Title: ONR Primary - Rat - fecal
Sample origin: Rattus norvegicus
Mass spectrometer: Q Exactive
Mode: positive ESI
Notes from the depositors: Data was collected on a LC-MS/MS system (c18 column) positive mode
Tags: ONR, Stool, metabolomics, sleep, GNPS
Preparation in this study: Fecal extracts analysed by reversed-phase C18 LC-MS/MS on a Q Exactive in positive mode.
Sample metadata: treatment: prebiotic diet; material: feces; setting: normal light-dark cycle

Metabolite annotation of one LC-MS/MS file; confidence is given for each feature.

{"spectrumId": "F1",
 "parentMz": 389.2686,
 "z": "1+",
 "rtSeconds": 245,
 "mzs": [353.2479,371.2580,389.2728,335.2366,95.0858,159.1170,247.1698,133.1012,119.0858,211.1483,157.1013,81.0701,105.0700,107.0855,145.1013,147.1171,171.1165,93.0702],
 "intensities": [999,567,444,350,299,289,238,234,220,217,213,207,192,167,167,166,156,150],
 "annotation": ["C24H33O2+ loss of 2 H2O","C24H35O3+ loss of H2O","C24H37O4+ (precursor)","C24H31O+ loss of 3 H2O","C7H11+","C12H15+","C16H23O2+","C10H13+","C9H11+","C16H19+","C12H13+","C6H9+","C8H9+","C8H11+","C11H13+","C11H15+","C13H15+","C7H9+"]}
Interpretation: The ion is C24H37O4+.

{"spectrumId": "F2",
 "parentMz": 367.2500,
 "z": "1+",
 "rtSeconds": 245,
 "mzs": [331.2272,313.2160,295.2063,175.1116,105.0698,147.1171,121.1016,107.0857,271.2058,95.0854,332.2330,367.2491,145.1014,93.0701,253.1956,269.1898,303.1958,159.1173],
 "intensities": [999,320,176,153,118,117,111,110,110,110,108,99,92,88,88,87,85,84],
 "annotation": ["C21H31O3+ loss of 2 H2O","C21H29O2+ loss of 3 H2O","C21H27O+ loss of H8O4","C12H15O+","C8H9+","C11H15+","C9H13+","C8H11+","C19H27O+ loss of C2H8O4","C7H11+","","C21H35O5+ (precursor)","C11H13+","C7H9+","C19H25+","C19H25O+ loss of C2H10O4","C19H27O3+ loss of C2H8O2","C12H15+"]}
Interpretation: C21H35O5+; most likely C21H34O5 as [M+H]+. No structure assigned.
Possible structures for C21H34O5 [M+H]+ (probability): Cortolone, CC12CCC(O)CC1CCC1C2C(=O)CC2(C)C1CCC2(O)C(O)CO (25%) | CC12CC(=O)C3C(CCC4C(O)C(O)CCC43C)C1CCC2C(O)CO (in silico) (3%) | other (72%)

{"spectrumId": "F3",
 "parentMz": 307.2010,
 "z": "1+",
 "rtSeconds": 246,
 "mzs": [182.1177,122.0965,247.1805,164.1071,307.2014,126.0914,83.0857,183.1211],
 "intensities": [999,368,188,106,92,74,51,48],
 "annotation": ["C10H16NO2+","C8H12N+","C15H23N2O+ loss of C2H4O2","C10H14NO+","C17H27N2O3+ (precursor)","C7H12NO+","C6H11+",""]}
Interpretation: Best ion formula, uncertain: C17H27N2O3+.

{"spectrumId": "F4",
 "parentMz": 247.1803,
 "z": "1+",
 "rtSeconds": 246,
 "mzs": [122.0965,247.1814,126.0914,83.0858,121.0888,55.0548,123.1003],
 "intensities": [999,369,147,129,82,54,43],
 "annotation": ["C8H12N+","C15H23N2O+ (precursor)","C7H12NO+","C6H11+","","C4H7+",""]}
Interpretation: The ion is C15H23N2O+.

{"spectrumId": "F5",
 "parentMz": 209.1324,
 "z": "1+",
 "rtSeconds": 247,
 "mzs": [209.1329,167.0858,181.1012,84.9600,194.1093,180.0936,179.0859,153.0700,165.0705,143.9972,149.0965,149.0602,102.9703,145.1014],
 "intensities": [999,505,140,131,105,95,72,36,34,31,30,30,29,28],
 "annotation": ["C16H17+ (precursor)","C13H11+ loss of C3H6","C14H13+ loss of C2H4","","C15H14+•","C14H12+•","C14H11+ loss of C2H6","C12H9+ loss of C4H8","C13H9+ loss of C3H8","","","","","C11H13+ loss of C5H4"]}
Interpretation: Best ion formula, uncertain: C16H17+.

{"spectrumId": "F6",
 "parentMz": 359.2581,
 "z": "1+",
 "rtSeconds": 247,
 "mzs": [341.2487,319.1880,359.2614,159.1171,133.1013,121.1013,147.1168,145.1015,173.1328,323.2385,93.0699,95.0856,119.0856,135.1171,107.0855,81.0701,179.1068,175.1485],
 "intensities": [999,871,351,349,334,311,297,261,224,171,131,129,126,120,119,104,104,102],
 "annotation": ["C23H33O2+ loss of H2O","","C23H35O3+ (precursor)","C12H15+","C10H13+","C9H13+","C11H15+","C11H13+","C13H17+","C23H31O+ loss of 2 H2O","C7H9+","C7H11+","C9H11+","C10H15+","C8H11+","C6H9+","C11H15O2+","C13H19+"]}
Interpretation: The ion is C23H35O3+.
Possible structures (probability): Norhyocholic acid, CC(CC(=O)O)C1CCC2C3C(O)C(O)C4CC(O)CCC4(C)C3CCC12C as [M+H-2H2O]+ (44%) | CC12CCC(O)CC1=CCC1C2CCC2(C)C(C3COC(=O)C3)CCC12 as [M+H]+ (6%) | other (50%)

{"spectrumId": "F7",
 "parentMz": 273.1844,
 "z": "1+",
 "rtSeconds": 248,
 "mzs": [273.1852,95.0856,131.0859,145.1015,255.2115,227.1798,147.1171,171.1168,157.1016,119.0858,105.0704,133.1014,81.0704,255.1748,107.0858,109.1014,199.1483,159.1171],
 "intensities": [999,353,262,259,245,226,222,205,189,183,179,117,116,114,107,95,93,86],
 "annotation": ["C18H25O2+ (precursor)","C7H11+","C10H11+","C11H13+","","C17H23+ loss of CH2O2","C11H15+","C13H15+","C12H13+","C9H11+","C8H9+","C10H13+","C6H9+","C18H23O+ loss of H2O","C8H11+","C8H13+","C15H19+ loss of C3H6O2","C12H15+"]}
Interpretation: The ion is C18H25O2+.

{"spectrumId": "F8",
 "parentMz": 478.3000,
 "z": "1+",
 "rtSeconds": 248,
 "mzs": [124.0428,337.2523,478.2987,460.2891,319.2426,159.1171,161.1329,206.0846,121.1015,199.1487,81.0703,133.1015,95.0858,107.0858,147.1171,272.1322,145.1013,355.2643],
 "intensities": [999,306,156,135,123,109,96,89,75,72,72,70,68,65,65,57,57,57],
 "annotation": ["C3H10NO2S+","C24H33O+","C27H44NO4S+ (precursor)","C27H42NO3S+ loss of H2O","C24H31+","C12H15+","C12H17+","C8H16NO3S+","C9H13+","C15H19+","C6H9+","C10H13+","C7H11+","C8H11+","C11H15+","","C11H13+","C24H35O2+"]}
Interpretation: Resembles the [M+H-2H2O]+ spectrum of taurohyocholic acid (CC(CCC(=O)NCCS(=O)(=O)O)C1CCC2C3C(O)C(O)C4CC(O)CCC4(C)C3CCC12C, m/z 480.2778); the precursor differs by +CH2 -O. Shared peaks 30, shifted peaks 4. That gives C27H44NO4S+. Treat the relationship as a lead only.
